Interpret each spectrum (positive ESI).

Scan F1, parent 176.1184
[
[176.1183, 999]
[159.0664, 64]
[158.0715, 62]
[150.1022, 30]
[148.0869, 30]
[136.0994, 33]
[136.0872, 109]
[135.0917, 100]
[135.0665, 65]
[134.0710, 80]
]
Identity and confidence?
Composition C10H14N3+; not identified further. Retention time: 4.5 min.
Peak assignments: 134.0710 = C7H8N3+ (C3H6 lost) | 135.0917 = C8H11N2+ (C2H3N lost) | 136.0872 = C7H10N3+ (C3H4 lost) | 136.0994 = C8H12N2+• | 148.0869 = C8H10N3+ (C2H4 lost) | 150.1022 = C8H12N3+ (C2H2 lost) | 176.1183 = C10H14N3+ precursor

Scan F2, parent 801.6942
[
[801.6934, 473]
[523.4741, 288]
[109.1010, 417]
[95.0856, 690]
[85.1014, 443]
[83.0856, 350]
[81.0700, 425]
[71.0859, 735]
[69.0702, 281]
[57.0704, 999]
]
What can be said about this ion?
Ion formula probably C49H94NaO6+. Retention time: 4.5 min.
Peak assignments: 57.0704 = C4H9+ | 69.0702 = C5H9+ | 71.0859 = C5H11+ | 81.0700 = C6H9+ | 83.0856 = C6H11+ | 85.1014 = C6H13+ | 95.0856 = C7H11+ | 109.1010 = C8H13+ | 523.4741 = C33H63O4+ | 801.6934 = C49H94NaO6+ precursor

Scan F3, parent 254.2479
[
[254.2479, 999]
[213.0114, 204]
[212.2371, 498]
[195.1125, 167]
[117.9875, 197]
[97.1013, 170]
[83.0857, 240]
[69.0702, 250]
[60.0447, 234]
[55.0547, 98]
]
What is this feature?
Composition C16H32NO+; not identified further. Retention time: 4.7 min.
Peak assignments: 55.0547 = C4H7+ | 60.0447 = C2H6NO+ | 69.0702 = C5H9+ | 83.0857 = C6H11+ | 97.1013 = C7H13+ | 212.2371 = C14H30N+ (C2H2O lost) | 254.2479 = C16H32NO+ precursor
Structure candidates, most likely first: 0.09 N-[(Z)-tetradec-9-enyl]acetamide, CCCCC=CCCCCCCCCNC(C)=O as [M+H]+ | 0.09 N-(3-hydroxytetradecan-2-yl)acetamide, CCCCCCCCCCCC(O)C(C)NC(C)=O as [M+H-H2O]+ | 0.82 none of these

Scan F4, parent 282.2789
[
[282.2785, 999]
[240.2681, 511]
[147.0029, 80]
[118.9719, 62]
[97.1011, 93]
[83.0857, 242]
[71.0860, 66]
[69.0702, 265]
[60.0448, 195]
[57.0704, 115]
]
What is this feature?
Composition C18H36NO+; not identified further. Retention time: 4.8 min.
Peak assignments: 57.0704 = C4H9+ | 60.0448 = C2H6NO+ | 69.0702 = C5H9+ | 71.0860 = C5H11+ | 83.0857 = C6H11+ | 97.1011 = C7H13+ | 240.2681 = C16H34N+ (C2H2O lost) | 282.2785 = C18H36NO+ precursor
Structure candidates, most likely first: 0.13 CCCCCCC=CCCCCCCCCNC(C)=O as [M+H]+ (in silico) | 0.08 N-[(2S,3R)-3-hydroxyhexadecan-2-yl]acetamide, CCCCCCCCCCCCCC(O)C(C)NC(C)=O as [M+H-H2O]+ | 0.79 none of these

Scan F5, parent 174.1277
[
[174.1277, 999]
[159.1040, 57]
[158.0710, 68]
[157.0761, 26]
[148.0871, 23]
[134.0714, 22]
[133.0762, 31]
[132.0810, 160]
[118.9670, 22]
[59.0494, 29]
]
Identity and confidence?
Likely formula C12H15N ([M+H]+, ion C12H16N+). Retention time: 5.0 min.
Peak assignments: 132.0810 = C9H10N+ (C3H6 lost) | 159.1040 = C11H13N+• | 174.1277 = C12H16N+ precursor
Structure candidates for C12H15N [M+H]+, most likely first: 0.31 2,2,4-Trimethyl-1,2-dihydroquinoline, CC1=CC(C)(C)Nc2ccccc21 | 0.69 none of these

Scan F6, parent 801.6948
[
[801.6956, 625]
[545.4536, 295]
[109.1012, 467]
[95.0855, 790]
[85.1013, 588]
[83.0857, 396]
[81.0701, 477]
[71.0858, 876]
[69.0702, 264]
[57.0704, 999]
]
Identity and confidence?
Ion formula probably C49H94NaO6+. Retention time: 5.0 min.
Peak assignments: 57.0704 = C4H9+ | 69.0702 = C5H9+ | 71.0858 = C5H11+ | 81.0701 = C6H9+ | 83.0857 = C6H11+ | 85.1013 = C6H13+ | 95.0855 = C7H11+ | 109.1012 = C8H13+ | 545.4536 = C33H62NaO4+ | 801.6956 = C49H94NaO6+ precursor

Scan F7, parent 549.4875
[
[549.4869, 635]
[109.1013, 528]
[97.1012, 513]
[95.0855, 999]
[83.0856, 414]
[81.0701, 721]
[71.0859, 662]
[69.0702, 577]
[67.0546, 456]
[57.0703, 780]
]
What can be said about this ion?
Likely formula C35H66O5 ([M+H-H2O]+, ion C35H65O4+). Likely class: Glycerolipids. Retention time: 5.2 min.
Peak assignments: 57.0703 = C4H9+ | 67.0546 = C5H7+ | 69.0702 = C5H9+ | 71.0859 = C5H11+ | 81.0701 = C6H9+ | 83.0856 = C6H11+ | 95.0855 = C7H11+ | 97.1012 = C7H13+ | 109.1013 = C8H13+ | 549.4869 = C35H65O4+ precursor

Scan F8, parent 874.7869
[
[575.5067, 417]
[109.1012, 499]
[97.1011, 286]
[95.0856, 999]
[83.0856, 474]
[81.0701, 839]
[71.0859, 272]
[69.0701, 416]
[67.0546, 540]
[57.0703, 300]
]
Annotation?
triacylglycerol; TG 52:3; C55H100O6; [M+NH4]+. Retention time: 5.3 min.
Peak assignments: 57.0703 = C4H9+ | 67.0546 = C5H7+ | 69.0701 = C5H9+ | 71.0859 = C5H11+ | 81.0701 = C6H9+ | 83.0856 = C6H11+ | 95.0856 = C7H11+ | 97.1011 = C7H13+ | 109.1012 = C8H13+

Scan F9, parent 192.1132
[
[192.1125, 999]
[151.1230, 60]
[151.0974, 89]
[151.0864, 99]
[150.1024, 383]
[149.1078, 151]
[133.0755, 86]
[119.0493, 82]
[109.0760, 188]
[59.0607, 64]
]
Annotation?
Composition C10H14N3O+; not identified further. Retention time: 5.5 min.
Peak assignments: 59.0607 = C2H7N2+ | 109.0760 = C6H9N2+ (C4H5NO lost) | 119.0493 = C8H7O+ (C2H7N3 lost) | 133.0755 = C8H9N2+ (C2H5NO lost) | 149.1078 = C9H13N2+ (HNCO lost) | 150.1024 = C8H12N3+ (C2H2O lost) | 151.0864 = C8H11N2O+ (C2H3N lost) | 192.1125 = C10H14N3O+ precursor

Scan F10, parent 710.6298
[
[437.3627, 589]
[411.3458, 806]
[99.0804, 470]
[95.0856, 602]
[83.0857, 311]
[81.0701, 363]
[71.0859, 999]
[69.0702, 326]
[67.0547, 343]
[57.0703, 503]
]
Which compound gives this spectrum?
triacylglycerol; TG 40:1; C43H80O6; [M+NH4]+. Retention time: 5.7 min.
Peak assignments: 57.0703 = C4H9+ | 67.0547 = C5H7+ | 69.0702 = C5H9+ | 71.0859 = C5H11+ | 81.0701 = C6H9+ | 83.0857 = C6H11+ | 95.0856 = C7H11+ | 99.0804 = C6H11O+ | 411.3458 = C25H47O4+ | 437.3627 = C27H49O4+

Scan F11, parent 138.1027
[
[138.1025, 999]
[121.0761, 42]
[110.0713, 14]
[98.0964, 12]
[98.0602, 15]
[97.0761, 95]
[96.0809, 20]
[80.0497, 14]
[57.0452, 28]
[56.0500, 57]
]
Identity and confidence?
Composition C7H12N3+; not identified further. Retention time: 5.8 min.
Peak assignments: 56.0500 = C3H6N+ (C4H6N2 lost) | 57.0452 = C2H5N2+ (C5H7N lost) | 80.0497 = C5H6N+ (C2H6N2 lost) | 96.0809 = C6H10N+ (CH2N2 lost) | 97.0761 = C5H9N2+ (C2H3N lost) | 98.0964 = C6H12N+ (CN2 lost) | 110.0713 = C5H8N3+ (C2H4 lost) | 121.0761 = C7H9N2+ (NH3 lost) | 138.1025 = C7H12N3+ precursor

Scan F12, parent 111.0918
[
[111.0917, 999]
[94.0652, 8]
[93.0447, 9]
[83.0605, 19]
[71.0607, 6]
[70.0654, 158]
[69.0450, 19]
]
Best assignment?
Composition C6H11N2+; not identified further. Retention time: 5.8 min.
Peak assignments: 69.0450 = C3H5N2+ (C3H6 lost) | 70.0654 = C4H8N+ (C2H3N lost) | 83.0605 = C4H7N2+ (C2H4 lost) | 94.0652 = C6H8N+ (NH3 lost) | 111.0917 = C6H11N2+ precursor

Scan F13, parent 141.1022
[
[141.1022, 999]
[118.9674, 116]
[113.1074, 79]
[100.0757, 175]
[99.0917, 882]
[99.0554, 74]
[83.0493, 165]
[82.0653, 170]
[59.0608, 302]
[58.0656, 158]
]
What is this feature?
Composition C7H13N2O+; not identified further. Retention time: 5.8 min.
Peak assignments: 58.0656 = C3H8N+ (C4H5NO lost) | 59.0608 = C2H7N2+ (C5H6O lost) | 82.0653 = C5H8N+ (C2H5NO lost) | 83.0493 = C5H7O+ (C2H6N2 lost) | 99.0554 = C4H7N2O+ (C3H6 lost) | 99.0917 = C5H11N2+ (C2H2O lost) | 100.0757 = C5H10NO+ (C2H3N lost) | 113.1074 = C6H13N2+ (CO lost) | 141.1022 = C7H13N2O+ precursor

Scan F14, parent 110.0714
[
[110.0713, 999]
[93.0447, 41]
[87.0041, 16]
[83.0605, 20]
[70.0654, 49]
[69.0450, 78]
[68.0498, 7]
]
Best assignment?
Composition C5H8N3+; not identified further. Retention time: 5.8 min.
Peak assignments: 68.0498 = C4H6N+ (CH2N2 lost) | 69.0450 = C3H5N2+ (C2H3N lost) | 70.0654 = C4H8N+ (CN2 lost) | 83.0605 = C4H7N2+ (HCN lost) | 93.0447 = C5H5N2+ (NH3 lost) | 110.0713 = C5H8N3+ precursor

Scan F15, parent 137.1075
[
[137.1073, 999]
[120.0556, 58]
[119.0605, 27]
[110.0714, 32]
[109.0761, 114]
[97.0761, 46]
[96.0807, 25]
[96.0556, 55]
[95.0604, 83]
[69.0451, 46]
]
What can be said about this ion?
Composition C8H13N2+; not identified further. Retention time: 5.9 min.
Peak assignments: 69.0451 = C3H5N2+ (C5H8 lost) | 95.0604 = C5H7N2+ (C3H6 lost) | 96.0807 = C6H10N+ (C2H3N lost) | 97.0761 = C5H9N2+ (C3H4 lost) | 109.0761 = C6H9N2+ (C2H4 lost) | 137.1073 = C8H13N2+ precursor
Structure candidates for C8H12N2 [M+H]+, most likely first: 0.07 2-ethyl-3,5-dimethylpyrazine, CCc1ncc(C)nc1C | 0.06 2,3,5,6-Tetramethylpyrazine, Cc1nc(C)c(C)nc1C | 0.06 3-Ethyl-2,5-dimethylpyrazine, CCc1nc(C)cnc1C | 0.04 2-Isopropyl-5-methylpyrazine, Cc1cnc(C(C)C)cn1 | 0.03 5-Ethyl-2,3-dimethylpyrazine, CCc1cnc(C)c(C)n1 | 0.74 none of these

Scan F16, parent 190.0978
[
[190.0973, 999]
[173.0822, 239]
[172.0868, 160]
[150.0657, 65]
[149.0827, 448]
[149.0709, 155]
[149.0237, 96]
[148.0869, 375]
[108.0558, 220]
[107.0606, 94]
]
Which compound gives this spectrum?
Composition C10H12N3O+; not identified further. Retention time: 6.0 min.
Peak assignments: 107.0606 = C6H7N2+ (C4H5NO lost) | 108.0558 = C5H6N3+ (C5H6O lost) | 148.0869 = C8H10N3+ (C2H2O lost) | 149.0709 = C8H9N2O+ (C2H3N lost) | 149.0827 = C9H11NO+• | 150.0657 = C7H8N3O+ (C3H4 lost) | 172.0868 = C10H10N3+ (H2O lost) | 190.0973 = C10H12N3O+ precursor

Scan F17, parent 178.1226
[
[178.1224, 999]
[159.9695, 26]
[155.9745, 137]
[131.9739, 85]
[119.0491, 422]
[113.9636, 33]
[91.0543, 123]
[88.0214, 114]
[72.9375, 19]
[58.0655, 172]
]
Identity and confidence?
Composition C11H16NO+; not identified further. Retention time: 9.8 min.
Peak assignments: 58.0655 = C3H8N+ | 91.0543 = C7H7+ (C4H9NO lost) | 119.0491 = C8H7O+ (C3H9N lost) | 178.1224 = C11H16NO+ precursor
Structure candidates for C11H16NO [M]+, most likely first: 0.23 trimethyl(phenacyl)azanium, C[N+](C)(C)CC(=O)c1ccccc1 | 0.18 (3-formylphenyl)methyl-trimethylazanium, C[N+](C)(C)Cc1cccc(C=O)c1 | 0.17 (2-formylphenyl)methyl-trimethylazanium, C[N+](C)(C)Cc1ccccc1C=O | 0.04 (4-formylphenyl)methyl-trimethylazanium, C[N+](C)(C)Cc1ccc(C=O)cc1 | 0.38 none of these

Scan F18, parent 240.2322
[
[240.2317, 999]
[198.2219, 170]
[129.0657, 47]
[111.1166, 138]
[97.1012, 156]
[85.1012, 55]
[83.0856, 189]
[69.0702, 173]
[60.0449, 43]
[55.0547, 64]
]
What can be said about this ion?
Composition C15H30NO+; not identified further. Retention time: 10.3 min.
Peak assignments: 55.0547 = C4H7+ | 60.0449 = C2H6NO+ | 69.0702 = C5H9+ | 83.0856 = C6H11+ | 85.1012 = C6H13+ | 97.1012 = C7H13+ | 111.1166 = C8H15+ | 198.2219 = C13H28N+ (C2H2O lost) | 240.2317 = C15H30NO+ precursor

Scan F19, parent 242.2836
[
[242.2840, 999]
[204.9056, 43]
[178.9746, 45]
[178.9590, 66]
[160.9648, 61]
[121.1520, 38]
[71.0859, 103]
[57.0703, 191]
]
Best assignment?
Composition C16H36N+; not identified further. Likely class: Organonitrogen compounds. Retention time: 10.4 min.
Peak assignments: 57.0703 = C4H9+ | 71.0859 = C5H11+ | 242.2840 = C16H36N+ precursor

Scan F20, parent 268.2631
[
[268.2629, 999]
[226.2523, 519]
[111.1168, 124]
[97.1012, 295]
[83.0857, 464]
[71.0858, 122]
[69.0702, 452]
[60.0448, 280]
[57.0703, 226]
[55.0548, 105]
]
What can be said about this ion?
Composition C17H34NO+; not identified further. Retention time: 10.4 min.
Peak assignments: 55.0548 = C4H7+ | 57.0703 = C4H9+ | 60.0448 = C2H6NO+ | 69.0702 = C5H9+ | 71.0858 = C5H11+ | 83.0857 = C6H11+ | 97.1012 = C7H13+ | 111.1168 = C8H15+ | 226.2523 = C15H32N+ (C2H2O lost) | 268.2629 = C17H34NO+ precursor

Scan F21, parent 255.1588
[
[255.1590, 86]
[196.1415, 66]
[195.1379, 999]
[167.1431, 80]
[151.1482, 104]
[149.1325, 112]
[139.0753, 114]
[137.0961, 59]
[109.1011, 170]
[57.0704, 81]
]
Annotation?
Likely formula C14H22O4 ([M+H]+, ion C14H23O4+). Retention time: 10.4 min.
Peak assignments: 57.0704 = C4H9+ | 109.1011 = C8H13+ | 137.0961 = C9H13O+ | 139.0753 = C8H11O2+ | 149.1325 = C11H17+ | 151.1482 = C11H19+ | 167.1431 = C11H19O+ (C3H4O3 lost) | 195.1379 = C12H19O2+ (C2H4O2 lost) | 255.1590 = C14H23O4+ precursor

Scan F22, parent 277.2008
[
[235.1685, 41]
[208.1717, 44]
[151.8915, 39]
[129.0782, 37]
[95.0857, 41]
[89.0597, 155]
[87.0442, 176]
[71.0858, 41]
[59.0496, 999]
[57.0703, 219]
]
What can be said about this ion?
Likely formula C14H28O5 ([M+H]+, ion C14H29O5+). Retention time: 10.6 min.
Peak assignments: 57.0703 = C4H9+ | 59.0496 = C3H7O+ | 71.0858 = C5H11+ | 87.0442 = C4H7O2+ | 89.0597 = C4H9O2+ | 95.0857 = C7H11+

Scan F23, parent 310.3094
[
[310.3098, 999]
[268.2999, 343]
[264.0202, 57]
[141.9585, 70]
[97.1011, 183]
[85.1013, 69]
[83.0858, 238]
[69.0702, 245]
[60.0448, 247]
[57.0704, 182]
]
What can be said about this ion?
Composition C20H40NO+; not identified further. Retention time: 10.6 min.
Peak assignments: 57.0704 = C4H9+ | 60.0448 = C2H6NO+ | 69.0702 = C5H9+ | 83.0858 = C6H11+ | 85.1013 = C6H13+ | 97.1011 = C7H13+ | 268.2999 = C18H38N+ (C2H2O lost) | 310.3098 = C20H40NO+ precursor
Structure candidates for C20H39NO [M+H]+, most likely first: 0.30 N-[(Z)-octadec-9-enyl]acetamide, CCCCCCCCC=CCCCCCCCCNC(C)=O | 0.70 none of these

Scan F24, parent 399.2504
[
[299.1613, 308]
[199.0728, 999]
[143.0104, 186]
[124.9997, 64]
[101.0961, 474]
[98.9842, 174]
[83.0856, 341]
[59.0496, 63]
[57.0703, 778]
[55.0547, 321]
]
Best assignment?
Tri(butoxyethyl)phosphate, CCCCOCCOP(=O)(OCCOCCCC)OCCOCCCC or a close isomer (C18H39O7P, [M+H]+). Likely class: Organic phosphoric acids and derivatives. Retention time: 10.7 min.
Peak assignments: 55.0547 = C4H7+ | 57.0703 = C4H9+ | 59.0496 = C3H7O+ | 83.0856 = C6H11+ | 98.9842 = H4O4P+ | 101.0961 = C6H13O+ | 124.9997 = C2H6O4P+ | 143.0104 = C2H8O5P+ | 199.0728 = C6H16O5P+ | 299.1613 = C12H28O6P+
Structure candidates for C18H39O7P [M+H]+, most likely first: 0.48 Tri(butoxyethyl)phosphate, CCCCOCCOP(=O)(OCCOCCCC)OCCOCCCC | 0.52 none of these

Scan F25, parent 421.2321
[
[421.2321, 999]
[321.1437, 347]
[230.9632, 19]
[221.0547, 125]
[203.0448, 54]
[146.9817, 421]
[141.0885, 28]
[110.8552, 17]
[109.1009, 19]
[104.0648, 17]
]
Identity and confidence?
Likely formula C18H39O7P ([M+Na]+, ion C18H39NaO7P+). Likely class: Organic phosphoric acids and derivatives. Retention time: 10.7 min.
Peak assignments: 109.1009 = C8H13+ | 141.0885 = C6H14NaO2+ | 146.9817 = C2H5NaO4P+ | 203.0448 = C6H13NaO4P+ | 221.0547 = C6H15NaO5P+ | 321.1437 = C12H27NaO6P+ | 421.2321 = C18H39NaO7P+ precursor

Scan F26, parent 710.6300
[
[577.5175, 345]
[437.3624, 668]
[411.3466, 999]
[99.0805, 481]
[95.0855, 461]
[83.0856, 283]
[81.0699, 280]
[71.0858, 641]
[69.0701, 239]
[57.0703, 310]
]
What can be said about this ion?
triacylglycerol; TG 40:1; C43H80O6; [M+NH4]+. Only the total of carbons and double bonds is known. Retention time: 10.7 min.
Peak assignments: 57.0703 = C4H9+ | 69.0701 = C5H9+ | 71.0858 = C5H11+ | 81.0699 = C6H9+ | 83.0856 = C6H11+ | 95.0855 = C7H11+ | 99.0805 = C6H11O+ | 411.3466 = C25H47O4+ | 437.3624 = C27H49O4+ | 577.5175 = C37H69O4+

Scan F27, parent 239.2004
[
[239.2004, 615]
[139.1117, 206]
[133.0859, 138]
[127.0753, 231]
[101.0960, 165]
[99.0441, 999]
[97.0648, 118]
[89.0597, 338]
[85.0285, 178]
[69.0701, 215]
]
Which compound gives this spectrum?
Composition C15H27O2+; not identified further. Retention time: 10.7 min.
Peak assignments: 69.0701 = C5H9+ | 85.0285 = C4H5O2+ | 97.0648 = C6H9O+ | 99.0441 = C5H7O2+ | 101.0960 = C6H13O+ | 127.0753 = C7H11O2+ | 139.1117 = C9H15O+ | 239.2004 = C15H27O2+ precursor

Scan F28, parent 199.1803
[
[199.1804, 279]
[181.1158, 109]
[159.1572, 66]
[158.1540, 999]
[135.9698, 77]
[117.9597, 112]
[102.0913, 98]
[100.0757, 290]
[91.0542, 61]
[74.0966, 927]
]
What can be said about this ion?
Composition C11H23N2O+; not identified further. Likely class: Organic carbonic acids and derivatives. Retention time: 10.7 min.
Peak assignments: 74.0966 = C4H12N+ | 91.0542 = C7H7+ | 100.0757 = C5H10NO+ (C6H13N lost) | 102.0913 = C5H12NO+ (C6H11N lost) | 158.1540 = C9H20NO+ (C2H3N lost) | 199.1804 = C11H23N2O+ precursor

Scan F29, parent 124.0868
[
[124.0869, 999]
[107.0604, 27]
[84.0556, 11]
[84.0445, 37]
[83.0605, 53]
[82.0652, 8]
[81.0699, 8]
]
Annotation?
Composition C6H10N3+; not identified further. Likely class: Diazines. Retention time: 10.7 min.
Peak assignments: 82.0652 = C5H8N+ (CH2N2 lost) | 83.0605 = C4H7N2+ (C2H3N lost) | 84.0556 = C3H6N3+ (C3H4 lost) | 107.0604 = C6H7N2+ (NH3 lost) | 124.0869 = C6H10N3+ precursor

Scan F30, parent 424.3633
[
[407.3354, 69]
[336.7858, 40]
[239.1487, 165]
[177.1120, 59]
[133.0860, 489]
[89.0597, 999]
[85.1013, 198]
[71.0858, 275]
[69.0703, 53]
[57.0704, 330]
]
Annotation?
Laureth-5, CCCCCCCCCCCCOCCOCCOCCOCCOCCO or a close isomer (C22H46O6, [M+NH4]+). Likely class: Organooxygen compounds. Retention time: 10.8 min.
Peak assignments: 57.0704 = C4H9+ | 69.0703 = C5H9+ | 71.0858 = C5H11+ | 85.1013 = C6H13+ | 239.1487 = C10H23O6+ | 407.3354 = C22H47O6+ (NH3 lost)
Structure candidates for C22H46O6 [M+NH4]+, most likely first: 0.38 Laureth-5, CCCCCCCCCCCCOCCOCCOCCOCCOCCO | 0.07 CCCCCC(C)CCCCCOCCOCCOCCOCCOCCO | 0.06 CCCCCCCCC(C)CCOCCOCCOCCOCCOCCO | 0.03 CCCCCCC(C)CCCCOCCOCCOCCOCCOCCO | 0.46 none of these

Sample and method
Mass spectrometer: Q Exactive
Study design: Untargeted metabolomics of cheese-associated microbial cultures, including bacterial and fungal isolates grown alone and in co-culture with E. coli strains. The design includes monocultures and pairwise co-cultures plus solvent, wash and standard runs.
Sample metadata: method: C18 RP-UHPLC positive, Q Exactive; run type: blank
Study: cheese cultures - Jan 2018
